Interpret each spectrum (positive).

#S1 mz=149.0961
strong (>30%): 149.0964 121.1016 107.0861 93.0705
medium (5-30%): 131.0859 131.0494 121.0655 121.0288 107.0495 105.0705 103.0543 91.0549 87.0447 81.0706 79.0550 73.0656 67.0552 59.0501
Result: Composition C10H13O+; not identified further. Estimated probability 1.00. It comes off at 11.6 min.
Peaks: m/z 149.0964 precursor; m/z 131.0859 C10H11+; m/z 121.1016 C9H13+; m/z 121.0655 C8H9O+; m/z 107.0861 C8H11+; m/z 107.0495 C7H7O+; m/z 105.0705 C8H9+; m/z 103.0543 C8H7+; m/z 93.0705 C7H9+; m/z 91.0549 C7H7+; m/z 81.0706 C6H9+; m/z 79.0550 C6H7+; m/z 73.0656 C4H9O+; m/z 67.0552 C5H7+; m/z 59.0501 C3H7O+

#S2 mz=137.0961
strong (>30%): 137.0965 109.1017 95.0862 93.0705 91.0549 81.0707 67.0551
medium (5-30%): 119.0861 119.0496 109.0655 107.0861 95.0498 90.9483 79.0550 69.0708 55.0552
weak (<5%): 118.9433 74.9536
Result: Composition C9H13O+; not identified further. Estimated probability 1.00. It comes off at 11.6 min.
Peaks: m/z 137.0965 precursor; m/z 119.0861 C9H11+; m/z 109.1017 C8H13+; m/z 109.0655 C7H9O+; m/z 107.0861 C8H11+; m/z 95.0862 C7H11+; m/z 95.0498 C6H7O+; m/z 93.0705 C7H9+; m/z 91.0549 C7H7+; m/z 81.0707 C6H9+; m/z 79.0550 C6H7+; m/z 69.0708 C5H9+; m/z 67.0551 C5H7+; m/z 55.0552 C4H7+

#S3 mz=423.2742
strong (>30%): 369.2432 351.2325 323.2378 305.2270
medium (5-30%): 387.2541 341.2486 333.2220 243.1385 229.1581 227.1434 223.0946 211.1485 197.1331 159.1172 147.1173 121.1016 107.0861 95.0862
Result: Level 3: related to the [M+H]+ ion of 3a-7,12-diketo-cholanic-acid, CC(CCC(=O)O)C1CCC2C3C(=O)CC4CC(O)CCC4(C)C3CC(=O)C12C, with +H2O (+18.0106 Da). Ion formula C24H39O6+. Most simply water added: a hydrated form, or a less dehydrated ion of the same compound, position undetermined. The scaffold is a hypothesis. It comes off at 11.6 min.
Peaks: m/z 387.2541 C24H35O4+; m/z 369.2432 C24H33O3+; m/z 351.2325 C24H31O2+; m/z 341.2486 C23H33O2+; m/z 333.2220 C24H29O+; m/z 323.2378 C23H31O+; m/z 305.2270 C23H29+; m/z 227.1434 C16H19O+; m/z 211.1485 C16H19+; m/z 197.1331 C15H17+; m/z 159.1172 C12H15+; m/z 147.1173 C11H15+; m/z 121.1016 C9H13+; m/z 107.0861 C8H11+; m/z 95.0862 C7H11+

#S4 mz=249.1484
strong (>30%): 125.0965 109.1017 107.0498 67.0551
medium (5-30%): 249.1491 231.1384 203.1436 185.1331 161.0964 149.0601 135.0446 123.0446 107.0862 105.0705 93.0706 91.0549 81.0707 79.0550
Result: Composition C15H21O3+; not identified further. Estimated probability 1.00. It comes off at 11.6 min.
Peaks: m/z 249.1491 precursor; m/z 231.1384 C15H19O2+; m/z 203.1436 C14H19O+; m/z 185.1331 C14H17+; m/z 161.0964 C11H13O+; m/z 149.0601 C9H9O2+; m/z 135.0446 C8H7O2+; m/z 125.0965 C8H13O+; m/z 123.0446 C7H7O2+; m/z 109.1017 C8H13+; m/z 107.0862 C8H11+; m/z 107.0498 C7H7O+; m/z 105.0705 C8H9+; m/z 93.0706 C7H9+; m/z 91.0549 C7H7+; m/z 81.0707 C6H9+; m/z 79.0550 C6H7+; m/z 67.0551 C5H7+

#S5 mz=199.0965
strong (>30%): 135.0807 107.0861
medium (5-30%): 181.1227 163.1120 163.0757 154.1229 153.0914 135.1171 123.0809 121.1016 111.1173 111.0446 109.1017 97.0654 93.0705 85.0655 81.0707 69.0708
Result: Likely formula C10H14O4 ([M+H]+, ion C10H15O4+). Estimated probability 0.88. It comes off at 11.6 min.
Peaks: m/z 163.0757 C10H11O2+; m/z 153.0914 C9H13O2+; m/z 135.0807 C9H11O+; m/z 123.0809 C8H11O+; m/z 121.1016 C9H13+; m/z 111.1173 C8H15+; m/z 111.0446 C6H7O2+; m/z 109.1017 C8H13+; m/z 107.0861 C8H11+; m/z 97.0654 C6H9O+; m/z 93.0705 C7H9+; m/z 85.0655 C5H9O+; m/z 81.0707 C6H9+; m/z 69.0708 C5H9+

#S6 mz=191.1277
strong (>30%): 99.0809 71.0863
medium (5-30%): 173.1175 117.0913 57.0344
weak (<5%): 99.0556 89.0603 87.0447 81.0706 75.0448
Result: Likely formula C9H18O4 ([M+H]+, ion C9H19O4+). Estimated probability 0.99. It comes off at 11.6 min.
Ranked candidates for C9H18O4 [M+H]+: [(2R)-2,3-dihydroxypropyl] hexanoate, CCCCCC(=O)OCC(O)CO 49%; other 51%
Peaks: m/z 173.1175 C9H17O3+; m/z 117.0913 C6H13O2+; m/z 99.0809 C6H11O+; m/z 71.0863 C5H11+; m/z 57.0344 C3H5O+

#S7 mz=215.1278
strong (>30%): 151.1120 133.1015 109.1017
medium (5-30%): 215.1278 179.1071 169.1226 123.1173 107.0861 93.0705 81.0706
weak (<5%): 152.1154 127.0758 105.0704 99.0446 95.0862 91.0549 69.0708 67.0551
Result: Composition C11H19O4+; not identified further. Estimated probability 1.00. It comes off at 11.6 min.
Peaks: m/z 215.1278 precursor; m/z 179.1071 C11H15O2+; m/z 169.1226 C10H17O2+; m/z 151.1120 C10H15O+; m/z 133.1015 C10H13+; m/z 127.0758 C7H11O2+; m/z 123.1173 C9H15+; m/z 109.1017 C8H13+; m/z 107.0861 C8H11+; m/z 95.0862 C7H11+; m/z 93.0705 C7H9+; m/z 91.0549 C7H7+; m/z 81.0706 C6H9+

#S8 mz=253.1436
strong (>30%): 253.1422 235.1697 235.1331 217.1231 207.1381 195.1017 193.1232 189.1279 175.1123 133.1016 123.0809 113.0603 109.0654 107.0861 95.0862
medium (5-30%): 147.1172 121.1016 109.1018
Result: No annotation. It comes off at 11.6 min.

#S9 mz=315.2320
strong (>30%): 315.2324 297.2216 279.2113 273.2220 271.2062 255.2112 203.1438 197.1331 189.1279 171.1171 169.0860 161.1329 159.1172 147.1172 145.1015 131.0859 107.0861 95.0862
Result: Composition C21H31O2+; not identified further. Likely class: Steroids and steroid derivatives. Estimated probability 1.00. It comes off at 11.7 min.
Peaks: m/z 315.2324 precursor; m/z 297.2216 C21H29O+; m/z 279.2113 C21H27+; m/z 273.2220 C19H29O+; m/z 271.2062 C19H27O+; m/z 255.2112 C19H27+; m/z 203.1438 C14H19O+; m/z 197.1331 C15H17+; m/z 189.1279 C13H17O+; m/z 171.1171 C13H15+; m/z 161.1329 C12H17+; m/z 159.1172 C12H15+; m/z 147.1172 C11H15+; m/z 145.1015 C11H13+; m/z 131.0859 C10H11+; m/z 107.0861 C8H11+; m/z 95.0862 C7H11+

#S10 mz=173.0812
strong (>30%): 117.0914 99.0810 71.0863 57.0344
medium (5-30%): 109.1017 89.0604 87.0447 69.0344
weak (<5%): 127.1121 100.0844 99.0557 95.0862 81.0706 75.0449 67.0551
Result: Composition C8H13O4+; not identified further. Estimated probability 0.99. It comes off at 11.7 min.
Peaks: m/z 117.0914 C6H13O2+; m/z 99.0810 C6H11O+; m/z 89.0604 C4H9O2+; m/z 87.0447 C4H7O2+; m/z 71.0863 C5H11+; m/z 69.0344 C4H5O+; m/z 57.0344 C3H5O+

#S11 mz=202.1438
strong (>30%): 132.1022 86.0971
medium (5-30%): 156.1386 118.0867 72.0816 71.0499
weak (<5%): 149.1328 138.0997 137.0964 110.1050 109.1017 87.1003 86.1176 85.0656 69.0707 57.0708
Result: Likely formula C10H19NO3 ([M+H]+, ion C10H20NO3+). Likely class: Carboxylic acids and derivatives. Estimated probability 0.96. It comes off at 11.7 min.
Peaks: m/z 156.1386 C9H18NO+; m/z 132.1022 C6H14NO2+; m/z 118.0867 C5H12NO2+; m/z 86.0971 C5H12N+; m/z 72.0816 C4H10N+; m/z 71.0499 C4H7O+

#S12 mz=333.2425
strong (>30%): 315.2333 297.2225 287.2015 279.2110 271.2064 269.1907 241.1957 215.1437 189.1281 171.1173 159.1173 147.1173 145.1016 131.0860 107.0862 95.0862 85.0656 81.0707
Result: Composition C21H33O3+; not identified further. Estimated probability 1.00. It comes off at 11.7 min.
Ranked candidates for C21H32O3 [M+H]+: Alfaxalone, CC(=O)C1CCC2C3CCC4CC(O)CCC4(C)C3C(=O)CC12C 8%; 12-hydroxypregnane-3,20-dione, CC(=O)C1CCC2C3CCC4CC(=O)CCC4(C)C3CC(O)C12C 3%; other 89%
Peaks: m/z 315.2333 C21H31O2+; m/z 297.2225 C21H29O+; m/z 287.2015 C19H27O2+; m/z 279.2110 C21H27+; m/z 271.2064 C19H27O+; m/z 269.1907 C19H25O+; m/z 241.1957 C18H25+; m/z 215.1437 C15H19O+; m/z 189.1281 C13H17O+; m/z 171.1173 C13H15+; m/z 159.1173 C12H15+; m/z 147.1173 C11H15+; m/z 145.1016 C11H13+; m/z 131.0860 C10H11+; m/z 107.0862 C8H11+; m/z 95.0862 C7H11+; m/z 85.0656 C5H9O+; m/z 81.0707 C6H9+

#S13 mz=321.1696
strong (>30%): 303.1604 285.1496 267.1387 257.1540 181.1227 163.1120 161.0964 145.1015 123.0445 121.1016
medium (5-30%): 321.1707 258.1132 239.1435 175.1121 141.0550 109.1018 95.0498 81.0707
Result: C18H25O5+ fits the precursor and fragments; [M+H]+ of C18H24O5. Structure not assigned. It comes off at 11.7 min.
Peaks: m/z 321.1707 precursor; m/z 303.1604 C18H23O4+; m/z 285.1496 C18H21O3+; m/z 267.1387 C18H19O2+; m/z 257.1540 C17H21O2+; m/z 239.1435 C17H19O+; m/z 181.1227 C11H17O2+; m/z 175.1121 C12H15O+; m/z 163.1120 C11H15O+; m/z 161.0964 C11H13O+; m/z 145.1015 C11H13+; m/z 141.0550 C7H9O3+; m/z 123.0445 C7H7O2+; m/z 121.1016 C9H13+; m/z 109.1018 C8H13+; m/z 95.0498 C6H7O+; m/z 81.0707 C6H9+

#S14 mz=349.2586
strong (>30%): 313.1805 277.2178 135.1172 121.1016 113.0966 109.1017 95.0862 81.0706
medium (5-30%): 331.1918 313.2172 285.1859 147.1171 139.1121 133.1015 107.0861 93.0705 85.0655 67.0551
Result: Likely formula C18H36O6 ([M+H]+, ion C18H37O6+). Likely class: Fatty Acyls. Estimated probability 0.93. It comes off at 11.7 min.
Ranked candidates for C18H36O6 [M+H]+: 9,10,12,13-Tetrahydroxyoctadecanoic acid, CCCCCC(O)C(O)CC(O)C(O)CCCCCCCC(=O)O 19%; O=C(O)CCCCCCCC(O)CCC(O)C(O)CCCCCO (in silico) 5%; other 76%
Peaks: m/z 277.2178 C18H29O2+; m/z 147.1171 C11H15+; m/z 139.1121 C9H15O+; m/z 135.1172 C10H15+; m/z 133.1015 C10H13+; m/z 121.1016 C9H13+; m/z 113.0966 C7H13O+; m/z 109.1017 C8H13+; m/z 107.0861 C8H11+; m/z 95.0862 C7H11+; m/z 93.0705 C7H9+; m/z 85.0655 C5H9O+; m/z 81.0706 C6H9+; m/z 67.0551 C5H7+

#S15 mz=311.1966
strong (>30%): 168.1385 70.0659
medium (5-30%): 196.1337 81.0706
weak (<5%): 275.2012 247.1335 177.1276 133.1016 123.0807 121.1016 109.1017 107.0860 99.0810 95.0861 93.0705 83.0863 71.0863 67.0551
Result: Likely formula C16H26N2O4 ([M+H]+, ion C16H27N2O4+). Likely class: Carboxylic acids and derivatives. Estimated probability 0.96. It comes off at 11.7 min.
Ranked candidates for C16H26N2O4 [M+H]+: CCCCCC(=O)N1CCCC1C(=O)N1CCCC1C(=O)O (in silico) 16%; other 84%
Peaks: m/z 196.1337 C11H18NO2+; m/z 168.1385 C10H18NO+; m/z 99.0810 C6H11O+; m/z 81.0706 C6H9+; m/z 70.0659 C4H8N+

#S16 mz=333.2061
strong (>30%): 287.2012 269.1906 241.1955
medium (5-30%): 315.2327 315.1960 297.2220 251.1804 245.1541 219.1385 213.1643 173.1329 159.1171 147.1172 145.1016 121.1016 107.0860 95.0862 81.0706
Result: Composition C20H29O4+; not identified further. Estimated probability 1.00. It comes off at 11.7 min.
Peaks: m/z 315.1960 C20H27O3+; m/z 287.2012 C19H27O2+; m/z 269.1906 C19H25O+; m/z 251.1804 C19H23+; m/z 245.1541 C16H21O2+; m/z 241.1955 C18H25+; m/z 219.1385 C14H19O2+; m/z 213.1643 C16H21+; m/z 173.1329 C13H17+; m/z 159.1171 C12H15+; m/z 147.1172 C11H15+; m/z 145.1016 C11H13+; m/z 121.1016 C9H13+; m/z 107.0860 C8H11+; m/z 95.0862 C7H11+; m/z 81.0706 C6H9+

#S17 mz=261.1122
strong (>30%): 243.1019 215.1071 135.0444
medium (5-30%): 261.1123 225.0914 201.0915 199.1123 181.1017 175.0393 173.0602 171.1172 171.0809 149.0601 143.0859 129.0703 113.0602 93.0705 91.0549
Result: Composition C15H17O4+; not identified further. Estimated probability 0.99. It comes off at 11.7 min.
Peaks: m/z 261.1123 precursor; m/z 243.1019 C15H15O3+; m/z 225.0914 C15H13O2+; m/z 215.1071 C14H15O2+; m/z 201.0915 C13H13O2+; m/z 199.1123 C14H15O+; m/z 181.1017 C14H13+; m/z 175.0393 C10H7O3+; m/z 173.0602 C11H9O2+; m/z 171.1172 C13H15+; m/z 171.0809 C12H11O+; m/z 149.0601 C9H9O2+; m/z 143.0859 C11H11+; m/z 135.0444 C8H7O2+; m/z 129.0703 C10H9+; m/z 113.0602 C6H9O2+; m/z 93.0705 C7H9+; m/z 91.0549 C7H7+

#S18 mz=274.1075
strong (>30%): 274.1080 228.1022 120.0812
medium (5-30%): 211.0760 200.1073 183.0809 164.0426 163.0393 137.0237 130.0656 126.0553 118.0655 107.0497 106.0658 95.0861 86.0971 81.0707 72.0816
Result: Likely formula C15H15NO4 ([M+H]+, ion C15H16NO4+). Likely class: Carboxylic acids and derivatives. Estimated probability 0.76. It comes off at 11.7 min.
Peaks: m/z 274.1080 precursor; m/z 228.1022 C14H14NO2+; m/z 211.0760 C14H11O2+; m/z 200.1073 C13H14NO+; m/z 183.0809 C13H11O+; m/z 163.0393 C9H7O3+; m/z 137.0237 C7H5O3+; m/z 130.0656 C9H8N+; m/z 126.0553 C6H8NO2+; m/z 120.0812 C8H10N+; m/z 118.0655 C8H8N+; m/z 107.0497 C7H7O+; m/z 106.0658 C7H8N+; m/z 95.0861 C7H11+; m/z 81.0707 C6H9+; m/z 72.0816 C4H10N+

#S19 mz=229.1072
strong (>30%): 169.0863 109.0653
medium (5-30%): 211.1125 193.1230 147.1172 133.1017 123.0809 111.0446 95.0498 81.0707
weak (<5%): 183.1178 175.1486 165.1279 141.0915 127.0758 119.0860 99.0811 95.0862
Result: Likely formula C11H16O5 ([M+H]+, ion C11H17O5+). Estimated probability 0.90. It comes off at 11.7 min.
Peaks: m/z 169.0863 C9H13O3+; m/z 141.0915 C8H13O2+; m/z 133.1017 C10H13+; m/z 127.0758 C7H11O2+; m/z 123.0809 C8H11O+; m/z 119.0860 C9H11+; m/z 111.0446 C6H7O2+; m/z 109.0653 C7H9O+; m/z 99.0811 C6H11O+; m/z 95.0862 C7H11+; m/z 95.0498 C6H7O+; m/z 81.0707 C6H9+

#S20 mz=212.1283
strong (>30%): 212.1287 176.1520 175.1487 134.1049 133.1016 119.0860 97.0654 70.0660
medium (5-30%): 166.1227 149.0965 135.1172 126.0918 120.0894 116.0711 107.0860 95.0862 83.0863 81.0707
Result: Likely formula C11H17NO3 ([M+H]+, ion C11H18NO3+). Likely class: Carboxylic acids and derivatives. Estimated probability 0.95. It comes off at 11.7 min.
Ranked candidates for C11H17NO3 [M+H]+: CCCC=CC(=O)N1CCCC1C(=O)O (in silico) 8%; 1-[(E)-4-methylpent-2-enoyl]pyrrolidine-2-carboxylic acid, CC(C)C=CC(=O)N1CCCC1C(=O)O 3%; other 89%
Peaks: m/z 212.1287 precursor; m/z 166.1227 C10H16NO+; m/z 149.0965 C10H13O+; m/z 135.1172 C10H15+; m/z 133.1016 C10H13+; m/z 126.0918 C7H12NO+; m/z 119.0860 C9H11+; m/z 116.0711 C5H10NO2+; m/z 107.0860 C8H11+; m/z 97.0654 C6H9O+; m/z 95.0862 C7H11+; m/z 83.0863 C6H11+; m/z 81.0707 C6H9+; m/z 70.0660 C4H8N+

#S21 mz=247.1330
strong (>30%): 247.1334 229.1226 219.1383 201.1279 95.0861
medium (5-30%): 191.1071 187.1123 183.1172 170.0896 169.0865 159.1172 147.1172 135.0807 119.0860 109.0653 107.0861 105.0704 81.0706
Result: Composition C15H19O3+; not identified further. Estimated probability 1.00. It comes off at 11.7 min.
Peaks: m/z 247.1334 precursor; m/z 229.1226 C15H17O2+; m/z 219.1383 C14H19O2+; m/z 201.1279 C14H17O+; m/z 191.1071 C12H15O2+; m/z 187.1123 C13H15O+; m/z 183.1172 C14H15+; m/z 169.0865 C9H13O3+; m/z 159.1172 C12H15+; m/z 147.1172 C11H15+; m/z 135.0807 C9H11O+; m/z 119.0860 C9H11+; m/z 109.0653 C7H9O+; m/z 107.0861 C8H11+; m/z 105.0704 C8H9+; m/z 95.0861 C7H11+; m/z 81.0706 C6H9+

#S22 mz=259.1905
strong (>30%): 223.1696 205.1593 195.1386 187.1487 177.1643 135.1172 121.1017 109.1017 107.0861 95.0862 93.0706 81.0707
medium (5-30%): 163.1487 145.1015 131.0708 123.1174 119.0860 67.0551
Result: Likely formula C14H26O4 ([M+H]+, ion C14H27O4+). Estimated probability 0.89. It comes off at 11.7 min.
Peaks: m/z 223.1696 C14H23O2+; m/z 205.1593 C14H21O+; m/z 195.1386 C12H19O2+; m/z 187.1487 C14H19+; m/z 177.1643 C13H21+; m/z 163.1487 C12H19+; m/z 145.1015 C11H13+; m/z 135.1172 C10H15+; m/z 131.0708 C6H11O3+; m/z 123.1174 C9H15+; m/z 121.1017 C9H13+; m/z 119.0860 C9H11+; m/z 109.1017 C8H13+; m/z 107.0861 C8H11+; m/z 95.0862 C7H11+; m/z 93.0706 C7H9+; m/z 81.0707 C6H9+; m/z 67.0551 C5H7+

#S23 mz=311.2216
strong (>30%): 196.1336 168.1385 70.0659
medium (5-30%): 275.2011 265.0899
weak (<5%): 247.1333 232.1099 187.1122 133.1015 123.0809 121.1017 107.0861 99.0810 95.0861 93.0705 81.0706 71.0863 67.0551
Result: No annotation. It comes off at 11.8 min.

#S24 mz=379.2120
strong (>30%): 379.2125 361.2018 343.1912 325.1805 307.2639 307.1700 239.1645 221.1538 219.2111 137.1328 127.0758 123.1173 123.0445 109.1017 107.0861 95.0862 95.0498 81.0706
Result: Level 4: C21H30O6 | [M+H]+. It comes off at 11.8 min.
Peaks: m/z 379.2125 precursor; m/z 361.2018 C21H29O5+; m/z 343.1912 C21H27O4+; m/z 325.1805 C21H25O3+; m/z 307.1700 C21H23O2+; m/z 239.1645 C14H23O3+; m/z 221.1538 C14H21O2+; m/z 219.2111 C16H27+; m/z 137.1328 C10H17+; m/z 127.0758 C7H11O2+; m/z 123.1173 C9H15+; m/z 123.0445 C7H7O2+; m/z 109.1017 C8H13+; m/z 107.0861 C8H11+; m/z 95.0862 C7H11+; m/z 95.0498 C6H7O+; m/z 81.0706 C6H9+

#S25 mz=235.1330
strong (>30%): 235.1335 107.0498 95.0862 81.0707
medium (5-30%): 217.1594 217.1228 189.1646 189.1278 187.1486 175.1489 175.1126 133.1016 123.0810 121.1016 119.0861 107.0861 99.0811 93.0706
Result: Composition C14H19O3+; not identified further. Estimated probability 1.00. It comes off at 11.8 min.
Peaks: m/z 235.1335 precursor; m/z 217.1228 C14H17O2+; m/z 189.1278 C13H17O+; m/z 175.1126 C12H15O+; m/z 133.1016 C10H13+; m/z 123.0810 C8H11O+; m/z 121.1016 C9H13+; m/z 119.0861 C9H11+; m/z 107.0861 C8H11+; m/z 107.0498 C7H7O+; m/z 99.0811 C6H11O+; m/z 95.0862 C7H11+; m/z 93.0706 C7H9+; m/z 81.0707 C6H9+

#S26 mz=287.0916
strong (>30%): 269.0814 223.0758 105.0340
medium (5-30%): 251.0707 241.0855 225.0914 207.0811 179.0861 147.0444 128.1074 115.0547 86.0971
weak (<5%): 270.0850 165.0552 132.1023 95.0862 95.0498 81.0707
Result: Level 4: C16H14O5 | [M+H]+. It comes off at 11.8 min.
Peaks: m/z 269.0814 C16H13O4+; m/z 251.0707 C16H11O3+; m/z 225.0914 C15H13O2+; m/z 223.0758 C15H11O2+; m/z 207.0811 C15H11O+; m/z 179.0861 C14H11+; m/z 147.0444 C9H7O2+; m/z 115.0547 C9H7+; m/z 105.0340 C7H5O+

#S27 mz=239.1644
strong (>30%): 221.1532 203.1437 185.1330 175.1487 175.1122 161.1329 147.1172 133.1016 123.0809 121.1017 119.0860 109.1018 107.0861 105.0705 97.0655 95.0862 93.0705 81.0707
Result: Level 3: related to the [M+H-H2O]+ ion of 5-hydroxyculmorin, CC1(C)C(O)CCC2(C)C3C(O)CC2(C)C(O)C31, with +O -CH2 (+1.9793 Da). Ion formula C14H23O3+. The link is tentative. May be an in-source fragment of S24. It comes off at 11.8 min.
Peaks: m/z 203.1437 C14H19O+; m/z 175.1487 C13H19+; m/z 175.1122 C12H15O+; m/z 161.1329 C12H17+; m/z 147.1172 C11H15+; m/z 133.1016 C10H13+; m/z 123.0809 C8H11O+; m/z 121.1017 C9H13+; m/z 119.0860 C9H11+; m/z 109.1018 C8H13+; m/z 107.0861 C8H11+; m/z 105.0705 C8H9+; m/z 97.0655 C6H9O+; m/z 95.0862 C7H11+; m/z 93.0705 C7H9+; m/z 81.0707 C6H9+

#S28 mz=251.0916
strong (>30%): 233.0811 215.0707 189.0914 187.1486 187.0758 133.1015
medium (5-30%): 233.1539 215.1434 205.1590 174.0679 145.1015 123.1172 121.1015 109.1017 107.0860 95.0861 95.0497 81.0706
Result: Likely formula C13H14O5 ([M+H]+, ion C13H15O5+). Estimated probability 0.96. It comes off at 11.8 min.
Peaks: m/z 233.0811 C13H13O4+; m/z 215.0707 C13H11O3+; m/z 189.0914 C12H13O2+; m/z 187.0758 C12H11O2+; m/z 174.0679 C11H10O2+•; m/z 145.1015 C11H13+; m/z 133.1015 C10H13+; m/z 121.1015 C9H13+; m/z 107.0860 C8H11+; m/z 95.0861 C7H11+; m/z 95.0497 C6H7O+; m/z 81.0706 C6H9+

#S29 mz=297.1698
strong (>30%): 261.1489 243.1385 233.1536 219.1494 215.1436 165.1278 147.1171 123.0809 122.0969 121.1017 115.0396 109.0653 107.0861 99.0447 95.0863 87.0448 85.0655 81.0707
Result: Composition C16H25O5+; not identified further. Estimated probability 0.98. It comes off at 11.8 min.
Peaks: m/z 261.1489 C16H21O3+; m/z 243.1385 C16H19O2+; m/z 233.1536 C15H21O2+; m/z 215.1436 C15H19O+; m/z 165.1278 C11H17O+; m/z 147.1171 C11H15+; m/z 123.0809 C8H11O+; m/z 121.1017 C9H13+; m/z 115.0396 C5H7O3+; m/z 109.0653 C7H9O+; m/z 107.0861 C8H11+; m/z 99.0447 C5H7O2+; m/z 95.0863 C7H11+; m/z 87.0448 C4H7O2+; m/z 85.0655 C5H9O+; m/z 81.0707 C6H9+

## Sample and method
Species: Mus musculus
Mass spectrometer: Q-Exactive
Study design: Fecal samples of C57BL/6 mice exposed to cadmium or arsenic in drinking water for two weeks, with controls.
Strain: C57BL/6
Medium: drinking water
Material: feces
Method: nanoLC Q-Exactive positive DDA
Time: 2 weeks exposure
Title: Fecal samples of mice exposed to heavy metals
